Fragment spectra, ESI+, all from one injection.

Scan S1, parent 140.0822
# dominant
74.097,98.071 [C4H8N3+],122.071 [C6H8N3+],140.082 [precursor]
# intermediate
95.060 [C5H7N2+],99.055 [C4H7N2O+],99.092,116.972
# minor
58.029 [C2H4NO+],70.065 [C4H8N+],81.045 [C4H5N2+],97.076 [C5H9N2+],98.097,100.051 [C3H6N3O+]
Call: C6H10N3O+; most likely C6H9N3O as [M+H]+. No structure assigned. Estimated probability 0.91. Eluted at 427 s.

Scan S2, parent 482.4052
# dominant
57.070 [C4H9+],71.086 [C5H11+],89.060,133.086
# intermediate
85.101 [C6H13+],177.112,283.175 [C12H27O7+]
# minor
465.379 [C25H53O7+]
Call: C25H56NO7+; most likely C25H52O7 as [M+NH4]+. No structure assigned. Class: Organooxygen compounds. Estimated probability 1.00. Eluted at 371 s.
Candidates for C25H52O7 [M+NH4]+, with the chance of each: CCCCCCCCCCCCCOCCOCCOCCOCCOCCOCCO, p=30%; CC(C)CCCCCCCCCCOCCOCCOCCOCCOCCOCCO, p=11%; not listed, p=59%

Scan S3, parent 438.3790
# dominant
89.060,133.086,239.149 [C10H23O6+]
# minor
57.070 [C4H9+],71.086 [C5H11+],85.101 [C6H13+],90.063,151.097 [C6H15O4+],177.112,240.152
Call: C23H52NO6+; most likely C23H48O6 as [M+NH4]+. No structure assigned. Class: Organooxygen compounds. Estimated probability 0.90. Eluted at 376 s.
Candidates for C23H48O6 [M+NH4]+, with the chance of each: 2-[2-[2-[2-(2-tridecoxyethoxy)ethoxy]ethoxy]ethoxy]ethanol, CCCCCCCCCCCCCOCCOCCOCCOCCOCCO, p=13%; CCCCCCCCCCCC(C)OCCOCCOCCOCCOCCO (in silico), p=8%; CCCCCCCC(CCCCC)OCCOCCOCCOCCOCCO, p=3%; not listed, p=76%

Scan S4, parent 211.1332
# dominant
81.034 [C5H5O+],81.070 [C6H9+],83.086 [C6H11+],95.049 [C6H7O+],149.060 [C9H9O2+],193.123 [C12H17O2+]
# intermediate
67.055 [C5H7+],83.049 [C5H7O+],91.054 [C7H7+],95.085 [C7H11+],105.070 [C8H9+],119.086 [C9H11+],157.101 [C12H13+],175.112 [C12H15O+]
Call: Composition C12H19O3+; not identified further. Estimated probability 1.00. Eluted at 247 s.

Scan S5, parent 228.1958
# dominant
67.055 [C5H7+],81.070 [C6H9+],83.086 [C6H11+],90.977,95.086 [C7H11+],97.101 [C7H13+],109.101 [C8H13+],119.975,163.965,175.148 [C13H19+]
# intermediate
116.952,119.086 [C9H11+],133.102 [C10H13+],193.159 [C13H21O+]
Call: Composition C13H26NO2+; not identified further. Estimated probability 1.00. Eluted at 431 s.

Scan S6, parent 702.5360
# dominant
57.070 [C4H9+],71.086 [C5H11+],89.060 [C4H9O2+],133.086 [C6H13O3+]
# intermediate
85.101 [C6H13+],87.044 [C4H7O2+],177.112 [C8H17O4+]
# minor
69.070 [C5H9+],73.065 [C4H9O+],117.091 [C6H13O2+]
Call: C35H76NO12+; most likely C35H72O12 as [M+NH4]+. No structure assigned. Class: Organooxygen compounds. Estimated probability 0.96. Eluted at 360 s.
Candidates for C35H72O12 [M+NH4]+, with the chance of each: CCCCCCCCCCCCCOCCOCCOCCOCCOCCOCCOCCOCCOCCOCCOCCO, p=30%; CC(C)CCCCCCCCCCOCCOCCOCCOCCOCCOCCOCCOCCOCCOCCOCCO, p=8%; not listed, p=62%

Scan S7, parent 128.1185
# dominant
70.065 [C4H8N+],85.076 [C4H9N2+],111.092 [C6H11N2+]
# intermediate
59.061 [C2H7N2+],60.045,128.118 [precursor]
# minor
68.050 [C4H6N+],83.060 [C4H7N2+],84.044,86.060,87.092 [C4H11N2+],112.095
Call: Composition C6H14N3+; not identified further. Estimated probability 1.00. Eluted at 422 s.
Candidates for C6H13N3 [M+H]+, with the chance of each: 2-(2-methyl-4,5-dihydroimidazol-1-yl)ethanamine, CC1=NCCN1CCN, p=10%; not listed, p=90%

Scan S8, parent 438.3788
# dominant
57.070 [C4H9+],71.086 [C5H11+],85.101 [C6H13+],89.060,133.086,239.149 [C10H23O6+]
# intermediate
371.163,421.352 [C23H49O6+]
# minor
69.070 [C5H9+],90.063,134.089,151.097 [C6H15O4+],177.112,422.356
Call: C23H52NO6+; most likely C23H48O6 as [M+NH4]+. No structure assigned. Class: Organooxygen compounds. Estimated probability 0.98. Eluted at 354 s.
Candidates for C23H48O6 [M+NH4]+, with the chance of each: 2-[2-[2-[2-(2-tridecoxyethoxy)ethoxy]ethoxy]ethoxy]ethanol, CCCCCCCCCCCCCOCCOCCOCCOCCOCCO, p=30%; not listed, p=70%

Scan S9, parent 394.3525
# dominant
57.070 [C4H9+],71.086 [C5H11+],85.101 [C6H13+],89.060,133.086,195.123 [C8H19O5+],377.326 [C21H45O5+]
# minor
72.089,90.063,107.070 [C4H11O3+],151.097 [C6H15O4+],177.112,196.126,378.329
Call: C21H48NO5+; most likely C21H44O5 as [M+NH4]+. No structure assigned. Class: Organooxygen compounds. Estimated probability 0.99. Eluted at 360 s.
Candidates for C21H44O5 [M+NH4]+, with the chance of each: 2-[2-[2-(2-tridecoxyethoxy)ethoxy]ethoxy]ethanol, CCCCCCCCCCCCCOCCOCCOCCOCCO, p=30%; 2-[2-[2-[2-(11-methyldodecoxy)ethoxy]ethoxy]ethoxy]ethanol, CC(C)CCCCCCCCCCOCCOCCOCCOCCO, p=5%; not listed, p=65%

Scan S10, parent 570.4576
# dominant
89.060 [C4H9O2+],133.086 [C6H13O3+]
# intermediate
57.070 [C4H9+],177.112 [C8H17O4+],371.227 [C16H35O9+]
# minor
71.086 [C5H11+],85.101 [C6H13+],87.044 [C4H7O2+]
Call: C29H64NO9+; most likely C29H60O9 as [M+NH4]+. No structure assigned. Class: Organooxygen compounds. Estimated probability 0.95. Eluted at 373 s.
Candidates for C29H60O9 [M+NH4]+, with the chance of each: CCCCCCCCCCCC(C)OCCOCCOCCOCCOCCOCCOCCOCCO, p=26%; CCCCCCCCCCCCCOCCOCCOCCOCCOCCOCCOCCOCCO, p=14%; CCCCCCCCCCC(CC)OCCOCCOCCOCCOCCOCCOCCOCCO (in silico), p=4%; CCCCCCC(CCCCCC)OCCOCCOCCOCCOCCOCCOCCOCCO (in silico), p=3%; not listed, p=53%

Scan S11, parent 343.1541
# dominant
105.034 [C7H5O+],163.075 [C10H11O2+]
# intermediate
164.079
# minor
106.037,307.263
Call: Composition C20H23O5+; not identified further. Class: Benzene and substituted derivatives. Estimated probability 1.00. Eluted at 393 s.

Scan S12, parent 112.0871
# dominant
83.060 [C4H7N2+],112.087 [precursor]
# intermediate
70.065 [C4H8N+],71.061 [C3H7N2+],95.060 [C5H7N2+]
# minor
54.034 [C3H4N+],56.050 [C3H6N+],58.066 [C3H8N+],68.050 [C4H6N+],69.045 [C3H5N2+],85.076 [C4H9N2+],89.002,96.081,110.071
Call: Composition C5H10N3+; not identified further. Estimated probability 1.00. Eluted at 432 s.

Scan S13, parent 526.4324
# dominant
89.060,133.086
# intermediate
177.112,327.201 [C14H31O8+]
# minor
57.070 [C4H9+],71.086 [C5H11+],85.101 [C6H13+],87.044 [C4H7O2+],90.063,239.149 [C10H23O6+],328.205
Call: C27H60NO8+; most likely C27H56O8 as [M+NH4]+. No structure assigned. Class: Organooxygen compounds. Estimated probability 0.98. Eluted at 374 s.
Candidates for C27H56O8 [M+NH4]+, with the chance of each: CCCCCCCCCCCCCOCCOCCOCCOCCOCCOCCOCCO, p=19%; CCCCCCCCCCCC(C)OCCOCCOCCOCCOCCOCCOCCO (in silico), p=10%; not listed, p=71%

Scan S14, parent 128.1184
# dominant
70.065 [C4H8N+],85.076 [C4H9N2+],111.092 [C6H11N2+]
# intermediate
59.061 [C2H7N2+],60.045,128.118 [precursor]
# minor
83.060 [C4H7N2+],112.095
Call: Composition C6H14N3+; not identified further. Estimated probability 1.00. Eluted at 433 s.
Candidates for C6H13N3 [M+H]+, with the chance of each: 2-(2-methyl-4,5-dihydroimidazol-1-yl)ethanamine, CC1=NCCN1CCN, p=10%; not listed, p=90%

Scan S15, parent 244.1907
# dominant
107.967,162.907,226.180 [C13H24NO2+]
# intermediate
81.070 [C6H9+],83.086 [C6H11+],91.890,95.085 [C7H11+],107.086 [C8H11+],121.101 [C9H13+],123.081 [C8H11O+],163.148 [C12H19+],173.132 [C13H17+],180.175 [C12H22N+],208.170 [C13H22NO+]
Call: C13H26NO3+; most likely C13H25NO3 as [M+H]+. No structure assigned. Class: Fatty Acyls. Estimated probability 0.91. Eluted at 414 s.
Candidates for C13H25NO3 [M+H]+, with the chance of each: 13-amino-13-oxotridecanoic acid, NC(=O)CCCCCCCCCCCC(=O)O (in silico), p=13%; N-Undecanoylglycine, CCCCCCCCCCC(=O)NCC(=O)O, p=5%; not listed, p=82%

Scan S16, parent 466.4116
# dominant
89.060,133.086
# intermediate
57.070 [C4H9+],69.070 [C5H9+],71.086 [C5H11+],85.101 [C6H13+],239.149 [C10H23O6+],399.285
# minor
81.070 [C6H9+],95.086 [C7H11+],194.129,213.917,340.163,449.382
Call: C25H56NO6+; most likely C25H52O6 as [M+NH4]+. No structure assigned. Class: Organooxygen compounds. Estimated probability 0.92. Eluted at 419 s.
Candidates for C25H52O6 [M+NH4]+, with the chance of each: CCCCCCCCCCCCCCCOCCOCCOCCOCCOCCO, p=30%; not listed, p=70%

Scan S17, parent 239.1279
# dominant
59.050 [C3H7O+],105.034 [C7H5O+],163.075 [C10H11O2+]
# intermediate
164.079
# minor
69.070 [C5H9+],89.060 [C4H9O2+],100.112,106.037,123.081 [C8H11O+],146.060,198.222
Call: C13H19O4+; most likely C13H18O4 as [M+H]+. No structure assigned. Estimated probability 0.96. Eluted at 249 s.
Candidates for C13H18O4 [M+H]+, with the chance of each: 2-[2-(2-methoxyethoxy)ethoxy]-1-phenylethanone, COCCOCCOCC(=O)c1ccccc1, p=14%; 1-(2-hydroxypropoxy)propan-2-yl benzoate, CC(O)COCC(C)OC(=O)c1ccccc1, p=9%; not listed, p=77%

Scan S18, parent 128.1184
# dominant
70.065 [C4H8N+],85.076 [C4H9N2+],111.092 [C6H11N2+]
# intermediate
59.061 [C2H7N2+],60.045,128.118 [precursor]
# minor
58.066 [C3H8N+],72.081 [C4H10N+],83.060 [C4H7N2+],84.044,86.060,87.092 [C4H11N2+],88.076,112.095
Call: Composition C6H14N3+; not identified further. Estimated probability 1.00. Eluted at 411 s.
Candidates for C6H13N3 [M+H]+, with the chance of each: 2-(2-methyl-4,5-dihydroimidazol-1-yl)ethanamine, CC1=NCCN1CCN, p=10%; not listed, p=90%

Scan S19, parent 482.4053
# dominant
89.060,133.086
# intermediate
57.070 [C4H9+],71.086 [C5H11+],85.101 [C6H13+],177.112,283.175 [C12H27O7+]
# minor
87.044 [C4H7O2+],91.889
Call: C25H56NO7+; most likely C25H52O7 as [M+NH4]+. No structure assigned. Class: Organooxygen compounds. Estimated probability 0.99. Eluted at 382 s.
Candidates for C25H52O7 [M+NH4]+, with the chance of each: CCCCCCCCCCCCCOCCOCCOCCOCCOCCOCCO, p=30%; CC(C)CCCCCCCCCCOCCOCCOCCOCCOCCOCCO, p=11%; not listed, p=59%

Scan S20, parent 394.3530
# dominant
89.060,133.086,195.123 [C8H19O5+]
# intermediate
57.070 [C4H9+],71.086 [C5H11+],81.070 [C6H9+],85.101 [C6H13+],95.086 [C7H11+],217.038,219.032,377.326 [C21H45O5+]
# minor
109.101 [C8H13+],201.022,394.347
Call: C21H48NO5+; most likely C21H44O5 as [M+NH4]+. No structure assigned. Class: Organooxygen compounds. Estimated probability 0.92. Eluted at 393 s.
Candidates for C21H44O5 [M+NH4]+, with the chance of each: 2-[2-[2-(2-tridecoxyethoxy)ethoxy]ethoxy]ethanol, CCCCCCCCCCCCCOCCOCCOCCOCCO, p=30%; 2-[2-[2-[2-(11-methyldodecoxy)ethoxy]ethoxy]ethoxy]ethanol, CC(C)CCCCCCCCCCOCCOCCOCCOCCO, p=5%; not listed, p=65%

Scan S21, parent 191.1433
# dominant
128.019,133.101 [C10H13+],173.133 [C13H17+]
# intermediate
105.070 [C8H9+],131.086 [C10H11+],135.081 [C9H11O+],145.101 [C11H13+]
# minor
93.070 [C7H9+],100.024,110.009,119.086 [C9H11+],134.105,146.030,175.112 [C12H15O+]
Call: Composition C13H19O+; not identified further. Estimated probability 1.00. Eluted at 211 s.

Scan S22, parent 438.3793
# dominant
57.070 [C4H9+],89.060,133.086,239.149 [C10H23O6+]
# intermediate
71.086 [C5H11+],85.101 [C6H13+],177.112,421.354 [C23H49O6+]
# minor
69.070 [C5H9+],91.890,134.089,195.123 [C8H19O5+],385.895,412.979
Call: C23H52NO6+; most likely C23H48O6 as [M+NH4]+. No structure assigned. Class: Organooxygen compounds. Estimated probability 0.96. Eluted at 387 s.
Candidates for C23H48O6 [M+NH4]+, with the chance of each: 2-[2-[2-[2-(2-tridecoxyethoxy)ethoxy]ethoxy]ethoxy]ethanol, CCCCCCCCCCCCCOCCOCCOCCOCCOCCO, p=30%; not listed, p=70%

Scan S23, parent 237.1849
# dominant
71.049 [C4H7O+],81.070 [C6H9+],105.034 [C7H5O+],127.112 [C8H15O+],133.101 [C10H13+],151.112 [C10H15O+],163.075
# intermediate
59.050 [C3H7O+],95.086 [C7H11+],107.086 [C8H11+],109.065 [C7H9O+],109.101 [C8H13+],123.117 [C9H15+],155.107 [C9H15O2+]
Call: C15H25O2+; most likely C15H24O2 as [M+H]+. No structure assigned. Estimated probability 0.95. Eluted at 270 s.

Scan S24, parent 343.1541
# dominant
105.034 [C7H5O+],163.075 [C10H11O2+]
# intermediate
164.079
# minor
106.037
Call: Composition C20H23O5+; not identified further. Class: Benzene and substituted derivatives. Estimated probability 1.00. Eluted at 415 s.

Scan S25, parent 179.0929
# dominant
137.082 [C6H9N4+]
# intermediate
95.060 [C5H7N2+],179.093 [precursor]
# minor
96.056 [C4H6N3+],97.076 [C5H9N2+],110.071 [C5H8N3+],116.972,120.056 [C6H6N3+],135.117,136.087 [C7H10N3+],138.086,138.103,139.098,161.082 [C8H9N4+]
Call: Composition C8H11N4O+; not identified further. Estimated probability 0.96. Eluted at 432 s.

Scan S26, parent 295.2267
# dominant
57.070 [C4H9+],81.070 [C6H9+],90.977,95.085 [C7H11+],107.086 [C8H11+],121.101 [C9H13+],158.964,177.164 [C13H21+]
# intermediate
69.070 [C5H9+],93.070 [C7H9+],109.101 [C8H13+],123.080 [C8H11O+],135.117 [C10H15+],149.132 [C11H17+]
Call: Composition C18H31O3+; not identified further. Estimated probability 1.00. Eluted at 270 s.

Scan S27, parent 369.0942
# dominant
233.078 [C11H14NaO4+]
# intermediate
234.082,369.095 [precursor]
# minor
95.086 [C7H11+],107.086 [C8H11+],123.081 [C8H11O+],125.096 [C8H13O+],163.076 [C10H11O2+]
Call: C18H18NaO7+; most likely C18H18O7 as [M+Na]+. No structure assigned. Estimated probability 0.92. Eluted at 267 s.

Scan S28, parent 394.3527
# dominant
57.070 [C4H9+],71.086 [C5H11+],89.060,133.086,195.123 [C8H19O5+]
# intermediate
85.101 [C6H13+],377.326 [C21H45O5+]
# minor
90.063,107.070 [C4H11O3+],151.097 [C6H15O4+],177.112,196.126,378.329
Call: C21H48NO5+; most likely C21H44O5 as [M+NH4]+. No structure assigned. Class: Organooxygen compounds. Estimated probability 0.99. Eluted at 371 s.
Candidates for C21H44O5 [M+NH4]+, with the chance of each: 2-[2-[2-(2-tridecoxyethoxy)ethoxy]ethoxy]ethanol, CCCCCCCCCCCCCOCCOCCOCCOCCO, p=30%; 2-[2-[2-[2-(11-methyldodecoxy)ethoxy]ethoxy]ethoxy]ethanol, CC(C)CCCCCCCCCCOCCOCCOCCOCCO, p=5%; not listed, p=65%

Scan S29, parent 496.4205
# dominant
57.070 [C4H9+],71.086 [C5H11+],85.101 [C6H13+],89.060,133.086
# intermediate
177.112,283.175 [C12H27O7+]
# minor
83.086 [C6H11+],87.044 [C4H7O2+],103.039 [C4H7O3+],479.394 [C26H55O7+]
Call: C26H58NO7+; most likely C26H54O7 as [M+NH4]+. No structure assigned. Class: Organooxygen compounds. Estimated probability 0.98. Eluted at 370 s.
Candidates for C26H54O7 [M+NH4]+, with the chance of each: 3,6,9,12,15,18-Hexaoxadotriacontan-1-ol, CCCCCCCCCCCCCCOCCOCCOCCOCCOCCOCCO, p=48%; not listed, p=52%

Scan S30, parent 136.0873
# dominant
95.060 [C5H7N2+],96.056 [C4H6N3+],109.076 [C6H9N2+],111.055,136.087 [precursor]
# intermediate
55.030 [C2H3N2+],68.050 [C4H6N+],93.045 [C5H5N2+],96.068,110.071 [C5H8N3+],134.071
# minor
55.042,83.060 [C4H7N2+],94.053 [C5H6N2+•]
Call: Composition C7H10N3+; not identified further. Estimated probability 0.94. Eluted at 423 s.

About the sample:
Organism: Homo sapiens
MS platform: Q Exactive
Preparation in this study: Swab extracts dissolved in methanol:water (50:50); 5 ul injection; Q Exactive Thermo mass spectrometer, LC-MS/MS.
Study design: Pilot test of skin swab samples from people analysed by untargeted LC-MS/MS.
Material: skin swab
Method: Q Exactive, LC-MS/MS
Extract: methanol:water (50:50)
Data set: CMI Loreal pilot swab samples test
Keywords: skin
